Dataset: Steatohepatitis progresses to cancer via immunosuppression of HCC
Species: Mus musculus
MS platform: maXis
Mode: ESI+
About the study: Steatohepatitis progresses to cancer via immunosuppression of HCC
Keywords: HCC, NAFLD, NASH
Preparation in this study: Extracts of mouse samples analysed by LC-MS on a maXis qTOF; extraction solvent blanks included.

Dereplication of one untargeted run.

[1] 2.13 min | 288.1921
m/z:84.0469 intensity:71; m/z:84.0799 intensity:127 ion:C5H10N+; m/z:86.0963 intensity:1000 ion:C5H12N+; m/z:87.1000 intensity:86; m/z:102.0568 intensity:45; m/z:116.0704 intensity:257 ion:C5H10NO2+; m/z:118.0859 intensity:154 ion:C5H12NO2+; m/z:119.0942 intensity:52; m/z:120.0806 intensity:90 ion:C8H10N+; m/z:127.0883 intensity:76; m/z:129.0671 intensity:46; m/z:129.1019 intensity:474 ion:C6H13N2O+; m/z:130.0552 intensity:42; m/z:132.0994 intensity:225; m/z:136.0749 intensity:147 ion:C8H10NO+; m/z:143.1177 intensity:912 ion:C7H15N2O+; m/z:144.1230 intensity:84; m/z:147.1134 intensity:76 ion:C6H15N2O2+; m/z:148.0801 intensity:42; m/z:148.1187 intensity:58; m/z:157.0968 intensity:321 ion:C7H13N2O2+; m/z:158.0986 intensity:102; m/z:160.0418 intensity:45; m/z:166.0990 intensity:59; m/z:171.1141 intensity:748; m/z:172.1147 intensity:97; m/z:175.1194 intensity:132; m/z:184.1147 intensity:41; m/z:201.1215 intensity:69; m/z:207.1116 intensity:45; m/z:209.1994 intensity:58; m/z:227.0511 intensity:49; m/z:270.1844 intensity:66; m/z:275.1746 intensity:58; m/z:286.1787 intensity:55; m/z:286.6917 intensity:51
Ion C13H26N3O4+, likely [M+H]+ of C13H25N3O4; structure open. Estimated probability 0.96.
Chance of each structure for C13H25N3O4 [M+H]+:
  0.17 Gly-Ile-Val, CCC(C)C(NC(=O)CN)C(=O)NC(C(=O)O)C(C)C
  0.09 Gly-Leu-Val, CC(C)CC(NC(=O)CN)C(=O)NC(C(=O)O)C(C)C
  0.03 Gly-Val-Ile, CCC(C)C(NC(=O)C(NC(=O)CN)C(C)C)C(=O)O
  0.71 something else

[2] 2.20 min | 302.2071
m/z:84.0434 intensity:68; m/z:84.0813 intensity:74 ion:C5H10N+; m/z:86.0963 intensity:917 ion:C5H12N+; m/z:102.0538 intensity:57; m/z:114.0306 intensity:55 ion:C3H4N3O2+; m/z:116.0704 intensity:328 ion:C5H10NO2+; m/z:118.0863 intensity:158 ion:C5H12NO2+; m/z:120.0764 intensity:151 ion:C3H10N3O2+; m/z:129.1043 intensity:87; m/z:130.0462 intensity:68; m/z:130.0859 intensity:69 ion:C6H12NO2+; m/z:132.1019 intensity:74 ion:C6H14NO2+; m/z:138.0642 intensity:63; m/z:143.1179 intensity:359 ion:C7H15N2O+; m/z:156.1022 intensity:67 ion:C8H14NO2+; m/z:157.1341 intensity:1000 ion:C8H17N2O+; m/z:158.1374 intensity:110; m/z:171.0817 intensity:56; m/z:171.1148 intensity:322; m/z:173.1251 intensity:60; m/z:183.1143 intensity:79; m/z:185.1282 intensity:867 ion:C9H17N2O2+; m/z:186.1285 intensity:210 ion:C13H16N+; m/z:187.1111 intensity:122 ion:C13H15O+; m/z:199.1795 intensity:57; m/z:200.0744 intensity:59; m/z:201.1241 intensity:162 ion:C9H17N2O3+; m/z:203.1370 intensity:56; m/z:215.1385 intensity:101 ion:C10H19N2O3+ (loss of C4H9NO); m/z:231.1761 intensity:107; m/z:244.1652 intensity:76 ion:C11H22N3O3+ (loss of C3H6O); m/z:269.1217 intensity:68; m/z:284.1581 intensity:85; m/z:300.2000 intensity:113; m/z:300.6779 intensity:70; m/z:302.2052 intensity:312 ion:C14H28N3O4+ precursor
Ion C14H28N3O4+, likely [M+H]+ of C14H27N3O4; structure open. Estimated probability 0.95.
Chance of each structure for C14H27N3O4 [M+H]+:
  0.17 Ala-Leu-Val, CC(C)CC(NC(=O)C(C)N)C(=O)NC(C(=O)O)C(C)C
  0.09 Ala-Ile-Val, CCC(C)C(NC(=O)C(C)N)C(=O)NC(C(=O)O)C(C)C
  0.03 Ala-Val-Leu, CC(C)CC(NC(=O)C(NC(=O)C(C)N)C(C)C)C(=O)O
  0.71 something else

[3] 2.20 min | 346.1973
m/z:86.0962 intensity:759 ion:C5H12N+; m/z:116.0715 intensity:270 ion:C5H10NO2+; m/z:118.0866 intensity:158 ion:C5H12NO2+; m/z:120.0792 intensity:122; m/z:129.1043 intensity:161; m/z:133.0640 intensity:80 ion:C9H9O+; m/z:136.0742 intensity:77; m/z:141.1048 intensity:161; m/z:155.1198 intensity:136; m/z:156.1057 intensity:78; m/z:157.0947 intensity:80; m/z:160.0494 intensity:72; m/z:166.0904 intensity:68; m/z:169.0975 intensity:87 ion:C8H13N2O2+; m/z:183.1128 intensity:118 ion:C9H15N2O2+; m/z:186.1243 intensity:232 ion:C8H16N3O2+; m/z:187.1080 intensity:486 ion:C8H15N2O3+; m/z:199.1827 intensity:244; m/z:200.1395 intensity:326 ion:C9H18N3O2+; m/z:201.1236 intensity:1000 ion:C9H17N2O3+; m/z:205.0987 intensity:73; m/z:214.1194 intensity:132 ion:C9H16N3O3+; m/z:215.1046 intensity:346 ion:C12H13N3O+•; m/z:227.1758 intensity:312 ion:C12H23N2O2+; m/z:228.1364 intensity:351; m/z:229.1204 intensity:884 ion:C13H15N3O+•; m/z:230.1204 intensity:110; m/z:233.1184 intensity:118 ion:C14H17O3+; m/z:241.1560 intensity:77 ion:C12H21N2O3+; m/z:247.1334 intensity:137; m/z:303.1514 intensity:100; m/z:327.1971 intensity:78; m/z:328.1866 intensity:194 ion:C15H26N3O5+ (loss of H2O); m/z:344.1696 intensity:89; m/z:344.1872 intensity:90; m/z:346.1938 intensity:498 ion:C15H28N3O6+ precursor
Ion C15H28N3O6+, likely [M+H]+ of C15H27N3O6; structure open. Estimated probability 0.96.

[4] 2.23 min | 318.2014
m/z:84.0459 intensity:148; m/z:84.0812 intensity:97 ion:C5H10N+; m/z:86.0964 intensity:1000 ion:C5H12N+; m/z:102.0554 intensity:98 ion:C4H8NO2+; m/z:110.0723 intensity:113; m/z:116.0690 intensity:310; m/z:120.0809 intensity:365 ion:C8H10N+; m/z:125.0975 intensity:87; m/z:130.0495 intensity:180 ion:C5H8NO3+; m/z:130.0858 intensity:122 ion:C6H12NO2+; m/z:132.1046 intensity:117; m/z:141.1031 intensity:93 ion:C7H13N2O+; m/z:142.0846 intensity:226; m/z:143.1175 intensity:178 ion:C7H15N2O+; m/z:147.1128 intensity:117 ion:C6H15N2O2+; m/z:148.0617 intensity:428; m/z:158.0938 intensity:94; m/z:159.1131 intensity:237 ion:C7H15N2O2+; m/z:171.1070 intensity:135; m/z:173.0744 intensity:83; m/z:173.1280 intensity:727 ion:C8H17N2O2+; m/z:175.1234 intensity:124 ion:C11H15N2+; m/z:187.1098 intensity:201 ion:C11H13N3+•; m/z:187.1437 intensity:105 ion:C9H19N2O2+; m/z:199.1440 intensity:153 ion:C10H19N2O2+; m/z:199.1844 intensity:172; m/z:201.1237 intensity:742 ion:C9H17N2O3+; m/z:202.1267 intensity:184; m/z:203.1386 intensity:94 ion:C9H19N2O3+; m/z:213.1633 intensity:89; m/z:219.1308 intensity:141; m/z:227.1794 intensity:285; m/z:235.1139 intensity:82; m/z:288.2006 intensity:151; m/z:316.1890 intensity:201; m/z:318.2014 intensity:164 ion:C14H28N3O5+ precursor
Ion C14H28N3O5+, likely [M+H]+ of C14H27N3O5; structure open. Estimated probability 0.94.

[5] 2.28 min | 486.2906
m/z:86.0961 intensity:87 ion:C5H12N+; m/z:116.0706 intensity:44 ion:C5H10NO2+; m/z:120.0811 intensity:46 ion:C8H10N+; m/z:147.1135 intensity:21; m/z:157.0977 intensity:75 ion:C7H13N2O2+; m/z:157.1330 intensity:90 ion:C8H17N2O+; m/z:167.0828 intensity:30; m/z:169.1347 intensity:29; m/z:185.0914 intensity:92 ion:C8H13N2O3+; m/z:185.1294 intensity:118 ion:C9H17N2O2+; m/z:195.1152 intensity:22; m/z:197.1286 intensity:24; m/z:201.1267 intensity:29; m/z:203.1015 intensity:40; m/z:213.0916 intensity:31; m/z:215.1394 intensity:1000 ion:C10H19N2O3+; m/z:216.1417 intensity:102; m/z:217.1159 intensity:37; m/z:231.0990 intensity:46; m/z:231.1702 intensity:39; m/z:240.0980 intensity:29; m/z:243.1308 intensity:40 ion:C6H19N4O6+; m/z:244.0963 intensity:23; m/z:259.0931 intensity:43 ion:C10H15N2O6+; m/z:272.1614 intensity:40 ion:C12H22N3O4+; m/z:284.1627 intensity:67; m/z:302.1710 intensity:197 ion:C13H24N3O5+; m/z:303.1793 intensity:29; m/z:354.1707 intensity:27; m/z:355.2017 intensity:31; m/z:370.6850 intensity:28; m/z:372.1765 intensity:26; m/z:468.2831 intensity:72 ion:C22H38N5O6+ (loss of H2O); m/z:484.1774 intensity:31; m/z:484.2418 intensity:31; m/z:486.2912 intensity:760 ion:C22H40N5O7+ precursor
Ion C22H40N5O7+, likely [M+H]+ of C22H39N5O7; structure open. Estimated probability 0.96.
Chance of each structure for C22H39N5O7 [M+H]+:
  0.09 CC(C)CC(N)C(=O)NC(C)C(=O)NC(CO)C(=O)N1CCCC1C(=O)NC(C(=O)O)C(C)C (in silico)
  0.03 CC(C)CC(NC(=O)C(C)N)C(=O)NC(CO)C(=O)N1CCCC1C(=O)NC(C(=O)O)C(C)C (in silico)
  0.88 something else

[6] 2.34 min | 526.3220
m/z:86.0957 intensity:71 ion:C5H12N+; m/z:116.0721 intensity:73; m/z:120.0824 intensity:43; m/z:167.1531 intensity:46; m/z:174.0599 intensity:25; m/z:195.1148 intensity:66; m/z:195.1511 intensity:75; m/z:204.0885 intensity:40 ion:C9H10N5O+; m/z:205.1003 intensity:33; m/z:213.1245 intensity:199 ion:C10H17N2O3+; m/z:213.1605 intensity:32; m/z:215.1362 intensity:23; m/z:217.1194 intensity:276 ion:C9H17N2O4+; m/z:218.1250 intensity:41; m/z:248.1266 intensity:25; m/z:274.0870 intensity:23; m/z:279.1258 intensity:25; m/z:280.1311 intensity:28; m/z:300.1128 intensity:74; m/z:302.1317 intensity:31; m/z:307.1767 intensity:23; m/z:314.1718 intensity:802 ion:C14H24N3O5+; m/z:315.1738 intensity:126; m/z:316.1815 intensity:41 ion:C9H26N5O7+; m/z:324.1360 intensity:28; m/z:367.1615 intensity:42 ion:C16H23N4O6+; m/z:393.1519 intensity:94; m/z:427.2615 intensity:25; m/z:480.2287 intensity:31; m/z:523.2354 intensity:24; m/z:523.2722 intensity:35; m/z:524.2209 intensity:38; m/z:524.2687 intensity:75; m/z:524.2966 intensity:50; m/z:524.7561 intensity:29; m/z:526.3237 intensity:1000 ion:C25H44N5O7+ precursor
Ion C25H44N5O7+, likely [M+H]+ of C25H43N5O7; structure open. Estimated probability 0.95.
Chance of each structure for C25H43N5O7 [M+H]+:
  0.10 CCC(C)C(NC(=O)C(N)C(C)C)C(=O)N1CCCC1C(=O)N1CCCC1C(=O)NC(C(=O)O)C(C)O (in silico)
  0.07 CC(C)CC(NC(=O)C(N)C(C)C)C(=O)N1CCCC1C(=O)N1CCCC1C(=O)NC(C(=O)O)C(C)O (in silico)
  0.83 something else

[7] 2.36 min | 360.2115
m/z:86.0961 intensity:379 ion:C5H12N+; m/z:102.0557 intensity:49 ion:C4H8NO2+; m/z:116.0704 intensity:1000 ion:C5H10NO2+; m/z:117.0730 intensity:50; m/z:118.0873 intensity:83 ion:C5H12NO2+; m/z:120.0810 intensity:106 ion:C8H10N+; m/z:129.1009 intensity:67; m/z:132.1025 intensity:90 ion:C6H14NO2+; m/z:143.1189 intensity:59 ion:C7H15N2O+; m/z:160.0440 intensity:73; m/z:167.0813 intensity:153 ion:C8H11N2O2+; m/z:171.1162 intensity:77 ion:C13H15+; m/z:183.1140 intensity:74; m/z:185.1285 intensity:91 ion:C9H17N2O2+; m/z:189.1221 intensity:122; m/z:197.1299 intensity:83; m/z:201.1221 intensity:77; m/z:215.0863 intensity:76; m/z:215.1394 intensity:214 ion:C10H19N2O3+; m/z:216.1440 intensity:51; m/z:217.1322 intensity:54; m/z:228.1348 intensity:86 ion:C10H18N3O3+; m/z:229.1178 intensity:411 ion:C10H17N2O4+; m/z:231.1697 intensity:56 ion:C11H23N2O3+; m/z:242.1508 intensity:116 ion:C11H20N3O3+; m/z:243.0798 intensity:55; m/z:243.1347 intensity:561 ion:C11H19N2O4+; m/z:244.1367 intensity:98; m/z:245.1339 intensity:75; m/z:246.1478 intensity:99; m/z:247.1279 intensity:100 ion:C10H19N2O5+; m/z:276.1689 intensity:67; m/z:342.2032 intensity:59 ion:C16H28N3O5+ (loss of H2O); m/z:358.1414 intensity:69; m/z:358.1778 intensity:162; m/z:360.2126 intensity:441 ion:C16H30N3O6+ precursor
Ion C16H30N3O6+, likely [M+H]+ of C16H29N3O6; structure open. Estimated probability 0.97.

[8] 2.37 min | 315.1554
m/z:84.0440 intensity:71 ion:C4H6NO+; m/z:84.0796 intensity:71; m/z:86.0963 intensity:428 ion:C5H12N+; m/z:90.0544 intensity:61 ion:C3H8NO2+; m/z:110.0713 intensity:67; m/z:116.0711 intensity:1000 ion:C5H10NO2+; m/z:117.0782 intensity:67; m/z:118.0886 intensity:62; m/z:130.0493 intensity:108 ion:C5H8NO3+; m/z:140.1057 intensity:79; m/z:143.1160 intensity:76; m/z:147.1140 intensity:183; m/z:148.0612 intensity:83 ion:C5H10NO4+; m/z:154.1250 intensity:98; m/z:167.0871 intensity:59; m/z:169.1398 intensity:82; m/z:172.1032 intensity:98; m/z:173.1311 intensity:146; m/z:175.1191 intensity:212; m/z:182.1177 intensity:178 ion:C10H16NO2+; m/z:189.0886 intensity:70; m/z:195.1109 intensity:78; m/z:197.1241 intensity:59; m/z:199.1458 intensity:83; m/z:200.0495 intensity:66; m/z:200.0895 intensity:125; m/z:201.1240 intensity:114 ion:C9H17N2O3+; m/z:203.0999 intensity:67; m/z:203.1441 intensity:67; m/z:207.1090 intensity:68; m/z:212.0987 intensity:60; m/z:215.1387 intensity:61 ion:C10H19N2O3+; m/z:227.1787 intensity:124; m/z:267.1142 intensity:70; m/z:307.1029 intensity:64; m/z:315.1547 intensity:127 ion:C14H23N2O6+ precursor
Composition C14H23N2O6+; not identified further. Estimated probability 0.93.

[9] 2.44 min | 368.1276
m/z:86.0954 intensity:54; m/z:106.0651 intensity:130 ion:C7H8N+; m/z:110.0715 intensity:35; m/z:116.0702 intensity:41 ion:C5H10NO2+; m/z:120.0814 intensity:51 ion:C8H10N+; m/z:128.0544 intensity:82; m/z:130.0684 intensity:33; m/z:132.1023 intensity:26; m/z:134.0606 intensity:42 ion:C8H8NO+; m/z:136.0762 intensity:44 ion:C8H10NO+; m/z:147.0924 intensity:35; m/z:151.0874 intensity:89 ion:C8H11N2O+; m/z:158.0603 intensity:26; m/z:160.0432 intensity:216 ion:C6H10NO2S+; m/z:164.0518 intensity:29; m/z:164.0694 intensity:28; m/z:174.0607 intensity:106; m/z:175.0881 intensity:111; m/z:189.0707 intensity:90 ion:C15H9+; m/z:190.0742 intensity:41; m/z:191.0853 intensity:86; m/z:201.1271 intensity:35; m/z:207.1117 intensity:27; m/z:209.0924 intensity:79 ion:C10H13N2O3+; m/z:235.1097 intensity:37; m/z:261.1088 intensity:40; m/z:278.1274 intensity:33; m/z:279.1173 intensity:68 ion:C14H19N2O2S+ (loss of C2H3NO3); m/z:289.0986 intensity:31; m/z:307.1111 intensity:277 ion:C15H19N2O3S+ (loss of CH3NO2); m/z:308.1141 intensity:58; m/z:324.1380 intensity:1000 ion:C15H22N3O3S+ (loss of CO2); m/z:325.1406 intensity:155; m/z:326.1366 intensity:78; m/z:366.2050 intensity:63; m/z:368.1296 intensity:160 ion:C16H22N3O5S+ precursor
Ion C16H22N3O5S+, likely [M+H]+ of C16H21N3O5S; structure open. Estimated probability 0.96.
Chance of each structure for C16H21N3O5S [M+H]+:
  0.51 CC1(C)SC(C(NC(=O)C(N)c2ccccc2)C(=O)O)NC1C(=O)O
  0.49 something else

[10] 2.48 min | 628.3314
m/z:120.0784 intensity:34; m/z:127.0893 intensity:40; m/z:132.1021 intensity:45 ion:C6H14NO2+; m/z:136.0753 intensity:65 ion:C8H10NO+; m/z:141.1037 intensity:35; m/z:155.0815 intensity:169 ion:C7H11N2O2+; m/z:160.0394 intensity:33; m/z:169.0996 intensity:33; m/z:175.0667 intensity:31; m/z:183.1119 intensity:37; m/z:186.1243 intensity:95 ion:C8H16N3O2+; m/z:187.0741 intensity:54; m/z:187.1103 intensity:33; m/z:197.1266 intensity:36; m/z:203.1009 intensity:55; m/z:204.0948 intensity:41; m/z:215.1386 intensity:33; m/z:227.0993 intensity:31; m/z:243.1328 intensity:72; m/z:256.1324 intensity:77 ion:C16H18NO2+; m/z:261.1433 intensity:53; m/z:274.0944 intensity:85 ion:C12H12N5O3+; m/z:284.1266 intensity:307 ion:C13H14N7O+; m/z:292.1059 intensity:36; m/z:298.1762 intensity:33; m/z:302.1351 intensity:61; m/z:324.1376 intensity:44 ion:C23H18NO+; m/z:329.1847 intensity:37; m/z:333.0900 intensity:34; m/z:368.1276 intensity:76; m/z:415.2183 intensity:1000 ion:C18H31N4O7+; m/z:416.2267 intensity:157; m/z:625.3240 intensity:50; m/z:626.2933 intensity:47; m/z:626.3472 intensity:61; m/z:628.3276 intensity:716 ion:C27H46N7O10+ precursor
Ion C27H46N7O10+, likely [M+H]+ of C27H45N7O10; structure open. Estimated probability 0.94.
Chance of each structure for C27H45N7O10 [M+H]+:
  0.08 CCC(C)C(NC(=O)C(CCC(=O)O)NC(=O)CNC(=O)C1CCCN1C(=O)C(NC(=O)C(N)CC(N)=O)C(C)C)C(=O)O (in silico)
  0.03 CC(C)CC(NC(=O)C(CCC(=O)O)NC(=O)CNC(=O)C1CCCN1C(=O)C(NC(=O)C(N)CC(N)=O)C(C)C)C(=O)O (in silico)
  0.89 something else

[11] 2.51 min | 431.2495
m/z:86.0964 intensity:953 ion:C5H12N+; m/z:87.0989 intensity:48; m/z:88.0403 intensity:61 ion:C3H6NO2+; m/z:116.0712 intensity:105 ion:C5H10NO2+; m/z:132.1016 intensity:55 ion:C6H14NO2+; m/z:136.0751 intensity:58 ion:C8H10NO+; m/z:147.1154 intensity:64; m/z:156.1016 intensity:51 ion:C8H14NO2+; m/z:157.1358 intensity:72; m/z:173.1287 intensity:96 ion:C8H17N2O2+; m/z:183.1133 intensity:75 ion:C9H15N2O2+; m/z:185.1288 intensity:67 ion:C9H17N2O2+; m/z:201.1249 intensity:660; m/z:203.1018 intensity:75 ion:C8H15N2O4+; m/z:203.1403 intensity:776; m/z:204.1424 intensity:96; m/z:213.1232 intensity:60 ion:C10H17N2O3+; m/z:215.1385 intensity:255 ion:C10H19N2O3+; m/z:217.1190 intensity:57 ion:C9H17N2O4+; m/z:229.1197 intensity:573; m/z:229.1552 intensity:435 ion:C11H21N2O3+; m/z:230.1227 intensity:63; m/z:230.1552 intensity:61 ion:C15H20NO+; m/z:233.1568 intensity:50; m/z:242.1472 intensity:63; m/z:300.1595 intensity:130 ion:C18H22NO3+; m/z:314.1592 intensity:114 ion:C15H24NO6+; m/z:314.2079 intensity:105 ion:C15H28N3O4+; m/z:318.1694 intensity:113 ion:C18H24NO4+; m/z:329.1834 intensity:57; m/z:342.2027 intensity:534 ion:C16H28N3O5+ (loss of C3H7NO2); m/z:413.2400 intensity:279 ion:C19H33N4O6+ (loss of H2O); m/z:421.7046 intensity:55; m/z:429.2228 intensity:94; m/z:429.2678 intensity:289; m/z:431.2494 intensity:1000 ion:C19H35N4O7+ precursor
Ion C19H35N4O7+, likely [M+H]+ of C19H34N4O7; structure open. Estimated probability 0.97.

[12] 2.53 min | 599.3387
m/z:86.0963 intensity:47 ion:C5H12N+; m/z:116.0735 intensity:30; m/z:120.0807 intensity:31; m/z:130.0834 intensity:28; m/z:159.0914 intensity:31; m/z:159.1138 intensity:105 ion:C7H15N2O2+; m/z:160.0473 intensity:31; m/z:183.1490 intensity:257 ion:C10H19N2O+; m/z:187.1099 intensity:130 ion:C11H13N3+•; m/z:202.0857 intensity:26; m/z:203.1029 intensity:929 ion:C8H15N2O4+; m/z:204.1041 intensity:79; m/z:211.1452 intensity:198 ion:C11H19N2O2+; m/z:213.0891 intensity:34; m/z:213.1224 intensity:41; m/z:215.1392 intensity:56 ion:C10H19N2O3+; m/z:226.1150 intensity:23; m/z:256.1329 intensity:57 ion:C16H18NO2+; m/z:274.0953 intensity:35; m/z:275.0939 intensity:23; m/z:284.1599 intensity:201 ion:C13H22N3O4+; m/z:292.1010 intensity:51; m/z:368.1326 intensity:32; m/z:369.2503 intensity:35; m/z:387.1871 intensity:24; m/z:397.2414 intensity:158 ion:C14H33N6O7+; m/z:398.2513 intensity:27; m/z:413.2382 intensity:626 ion:C19H33N4O6+; m/z:414.2404 intensity:108; m/z:427.2108 intensity:28; m/z:494.3007 intensity:36; m/z:596.2640 intensity:51; m/z:596.3030 intensity:34; m/z:596.8024 intensity:24; m/z:597.3206 intensity:38; m/z:599.3384 intensity:1000 ion:C27H47N6O9+ precursor
Ion C27H47N6O9+, likely [M+H]+ of C27H46N6O9; structure open. Estimated probability 0.97.
